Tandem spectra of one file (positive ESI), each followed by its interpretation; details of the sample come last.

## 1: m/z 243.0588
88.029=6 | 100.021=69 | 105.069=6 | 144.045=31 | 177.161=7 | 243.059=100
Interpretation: Assigned ions: 144.045 C9H6NO+, 100.021 C4H6NS+. Likely formula C13H10N2OS ([M+H]+, ion C13H11N2OS+). Elutes at 4.8 min.
Chance of each structure for C13H10N2OS [M+H]+: 2-(1-benzofuran-3-yl)-6-methyl-1H-pyrimidine-4-thione, Cc1cc(=S)nc(-c2coc3ccccc23)[nH]1 (12%); 2-(1-benzofuran-2-yl)-6-methyl-1H-pyrimidine-4-thione, Cc1cc(=S)nc(-c2cc3ccccc3o2)[nH]1 (4%); not listed (84%)

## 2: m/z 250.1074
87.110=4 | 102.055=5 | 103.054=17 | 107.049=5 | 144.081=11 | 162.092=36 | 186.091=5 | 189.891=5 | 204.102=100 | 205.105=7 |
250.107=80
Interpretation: Fragments: 204.102 C12H14NO2+, 162.092 C10H12NO+, 144.081 C10H10N+, 103.054 C8H7+. The ion is C13H16NO4+. Elutes at 3.3 min.

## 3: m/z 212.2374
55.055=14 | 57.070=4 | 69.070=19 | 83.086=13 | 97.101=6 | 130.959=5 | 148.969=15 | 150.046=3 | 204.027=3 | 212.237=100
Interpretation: Fragment formulas: 69.070 C5H9+, 55.055 C4H7+. The ion is C14H30N+. Elutes at 6.3 min.

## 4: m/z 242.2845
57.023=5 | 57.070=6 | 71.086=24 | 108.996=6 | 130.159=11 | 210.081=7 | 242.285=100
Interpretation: Fragments: 130.159 C8H20N+, 71.086 C5H11+. The ion is C16H36N+. Elutes at 5.4 min.

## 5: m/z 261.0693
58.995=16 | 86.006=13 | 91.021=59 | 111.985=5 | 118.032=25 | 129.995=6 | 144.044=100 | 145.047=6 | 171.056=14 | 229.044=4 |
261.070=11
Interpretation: Peaks explained: 144.044 C9H6NO+, 91.021 C3H7OS+. The ion is C13H13N2O2S+. Elutes at 4.6 min.

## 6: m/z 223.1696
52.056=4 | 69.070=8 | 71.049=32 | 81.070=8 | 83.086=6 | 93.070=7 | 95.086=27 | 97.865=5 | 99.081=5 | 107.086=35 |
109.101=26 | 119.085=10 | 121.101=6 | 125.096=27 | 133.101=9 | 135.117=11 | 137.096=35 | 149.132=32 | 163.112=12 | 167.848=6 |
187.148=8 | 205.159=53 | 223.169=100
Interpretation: Assigned ions: 205.159 C14H21O+, 137.096 C9H13O+. The ion is C14H23O2+. Elutes at 3.8 min.

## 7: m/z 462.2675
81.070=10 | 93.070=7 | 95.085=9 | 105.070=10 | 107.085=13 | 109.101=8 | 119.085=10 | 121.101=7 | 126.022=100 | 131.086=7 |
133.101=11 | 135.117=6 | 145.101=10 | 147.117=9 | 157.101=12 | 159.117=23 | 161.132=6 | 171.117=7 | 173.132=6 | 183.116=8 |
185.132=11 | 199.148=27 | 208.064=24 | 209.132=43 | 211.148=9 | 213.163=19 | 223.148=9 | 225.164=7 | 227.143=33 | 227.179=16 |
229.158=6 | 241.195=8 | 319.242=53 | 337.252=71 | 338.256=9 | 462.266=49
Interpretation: Fragment formulas: 337.252 C24H33O+, 319.242 C24H31+, 227.143 C16H19O+, 209.132 C16H17+, 199.148 C15H19+, 126.022 C2H8NO3S+. Best ion formula, uncertain: C26H40NO4S+. Elutes at 4.1 min.

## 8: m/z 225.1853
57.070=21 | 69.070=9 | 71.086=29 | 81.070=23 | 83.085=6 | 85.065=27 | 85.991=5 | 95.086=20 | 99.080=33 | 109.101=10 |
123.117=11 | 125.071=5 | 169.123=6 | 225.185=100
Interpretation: Fragments: 99.080 C6H11O+, 71.086 C5H11+. The ion is C14H25O2+. Elutes at 6.4 min.

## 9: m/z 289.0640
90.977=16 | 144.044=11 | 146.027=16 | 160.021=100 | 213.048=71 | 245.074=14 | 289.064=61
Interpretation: Peaks explained: 245.074 C13H13N2OS+, 213.048 C12H9N2S+, 160.021 C9H6NS+, 146.027 C5H8NO2S+, 144.044 C9H6NO+. Best ion formula, uncertain: C14H13N2O3S+. Elutes at 4.0 min.

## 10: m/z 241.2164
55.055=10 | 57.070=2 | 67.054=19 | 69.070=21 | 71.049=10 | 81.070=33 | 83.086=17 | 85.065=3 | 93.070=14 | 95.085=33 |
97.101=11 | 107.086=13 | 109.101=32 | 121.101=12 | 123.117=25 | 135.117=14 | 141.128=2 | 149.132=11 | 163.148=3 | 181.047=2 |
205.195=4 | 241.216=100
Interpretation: Fragments: 123.117 C9H15+, 109.101 C8H13+, 95.085 C7H11+, 81.070 C6H9+. The ion is C15H29O2+. Elutes at 6.3 min.

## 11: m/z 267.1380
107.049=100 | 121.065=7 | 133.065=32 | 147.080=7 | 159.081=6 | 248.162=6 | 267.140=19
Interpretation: Fragment formulas: 147.080 C10H11O+, 133.065 C9H9O+, 107.049 C7H7O+. The ion is C18H19O2+. Elutes at 3.1 min.

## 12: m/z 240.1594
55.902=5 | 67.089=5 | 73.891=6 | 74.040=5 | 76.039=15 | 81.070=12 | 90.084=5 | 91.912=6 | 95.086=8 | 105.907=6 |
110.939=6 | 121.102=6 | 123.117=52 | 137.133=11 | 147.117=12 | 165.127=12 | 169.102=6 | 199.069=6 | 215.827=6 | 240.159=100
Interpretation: Fragments: 165.127 C11H17O+, 147.117 C11H15+, 137.133 C10H17+, 123.117 C9H15+, 81.070 C6H9+, 76.039 C2H6NO2+. The ion is C13H22NO3+. Class: Carboxylic acids and derivatives. Elutes at 4.6 min.

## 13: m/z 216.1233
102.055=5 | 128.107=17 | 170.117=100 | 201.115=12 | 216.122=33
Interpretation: Peaks explained: 170.117 C9H16NO2+, 128.107 C7H14NO+, 102.055 C4H8NO2+. The ion is C10H18NO4+. Class: Carboxylic acids and derivatives. Elutes at 3.1 min.

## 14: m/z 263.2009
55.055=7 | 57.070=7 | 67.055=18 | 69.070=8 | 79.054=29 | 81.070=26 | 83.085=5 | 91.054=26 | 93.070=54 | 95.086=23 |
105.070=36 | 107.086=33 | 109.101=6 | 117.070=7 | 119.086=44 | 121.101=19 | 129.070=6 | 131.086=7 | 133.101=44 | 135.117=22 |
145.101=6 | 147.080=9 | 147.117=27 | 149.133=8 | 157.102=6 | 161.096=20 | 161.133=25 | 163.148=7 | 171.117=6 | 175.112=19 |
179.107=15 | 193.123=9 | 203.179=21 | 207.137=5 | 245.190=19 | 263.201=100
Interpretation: Fragments: 133.101 C10H13+, 119.086 C9H11+, 107.086 C8H11+, 105.070 C8H9+, 93.070 C7H9+, 79.054 C6H7+. The ion is C17H27O2+. Elutes at 5.8 min.

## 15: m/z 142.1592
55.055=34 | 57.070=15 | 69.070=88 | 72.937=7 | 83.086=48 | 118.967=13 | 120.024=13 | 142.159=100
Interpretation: Fragment formulas: 83.086 C6H11+, 69.070 C5H9+, 57.070 C4H9+, 55.055 C4H7+. The ion is C9H20N+. Elutes at 4.4 min.

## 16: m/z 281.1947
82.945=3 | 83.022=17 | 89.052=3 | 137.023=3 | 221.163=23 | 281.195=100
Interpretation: No confident match or formula. Elutes at 4.5 min.

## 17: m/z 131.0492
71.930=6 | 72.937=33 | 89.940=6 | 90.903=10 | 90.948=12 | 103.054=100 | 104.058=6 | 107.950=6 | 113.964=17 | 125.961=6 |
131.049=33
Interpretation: The ion is C9H7O+. Elutes at 3.1 min.
Chance of each structure for C9H8O2 [M+H-H2O]+: Cinnamic acid, O=C(O)C=Cc1ccccc1 (14%); not listed (86%)

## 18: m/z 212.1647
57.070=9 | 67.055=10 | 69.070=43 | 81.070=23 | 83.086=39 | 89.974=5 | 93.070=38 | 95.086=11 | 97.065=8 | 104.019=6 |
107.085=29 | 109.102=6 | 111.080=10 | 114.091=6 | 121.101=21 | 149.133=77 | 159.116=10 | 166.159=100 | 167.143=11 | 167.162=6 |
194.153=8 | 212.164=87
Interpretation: Peaks explained: 166.159 C11H20N+, 149.133 C11H17+, 107.085 C8H11+, 93.070 C7H9+, 83.086 C6H11+, 69.070 C5H9+. The ion is C12H22NO2+. Elutes at 3.9 min.

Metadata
Organism or sample type: Mus musculus
MS platform: Q Exactive
Study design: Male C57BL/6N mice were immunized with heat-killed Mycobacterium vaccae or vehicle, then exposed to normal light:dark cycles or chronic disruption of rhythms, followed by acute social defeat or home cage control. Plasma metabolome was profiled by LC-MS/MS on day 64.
This injection: material: blood plasma; time: day 64; method: C18 reverse phase, positive mode, Q Exactive; social defeat: yes; latitude and longitude as deposited: 40.10 N, 107.25 W; treatment: heat-killed Mycobacterium vaccae immunization; strain: C57BL/6N; setting: chronic disruption of rhythms
Data set: ONR Primary - plasma
Accession: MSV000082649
